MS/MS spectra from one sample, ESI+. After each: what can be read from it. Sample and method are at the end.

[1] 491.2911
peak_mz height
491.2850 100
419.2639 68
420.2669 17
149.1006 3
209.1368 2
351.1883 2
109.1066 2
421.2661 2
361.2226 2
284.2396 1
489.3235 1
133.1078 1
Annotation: Formula C26H39FN4O2S ([M+H]+), rings plus double bonds: 9. No structure assigned. RT = 280 s.
Assigned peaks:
- 491.2850 precursor
- 149.1006 C7H17OS+

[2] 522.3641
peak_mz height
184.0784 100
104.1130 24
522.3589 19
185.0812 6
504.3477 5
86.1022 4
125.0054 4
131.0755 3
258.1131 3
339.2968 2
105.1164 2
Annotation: The ion is C26H53NO7P+. Class: Glycerophospholipids. Estimated probability 1.00. RT = 412 s.
Assigned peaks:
- 522.3589 precursor
- 504.3477 C26H51NO6P+ loss of H2O
- 184.0784 C12H10NO+

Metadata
Organism: Mus musculus
Mass spectrometer: impact
This injection: extract: 50% methanol; treatment: Trypanosoma cruzi infection (CL+Luc); health: Chagas disease (infected); infection phase: post; method: LC-MS C18 positive ESI, maXis Impact; latitude and longitude as deposited: 32.84 N, 117.26 W; material: feces; time: day 21 post-infection
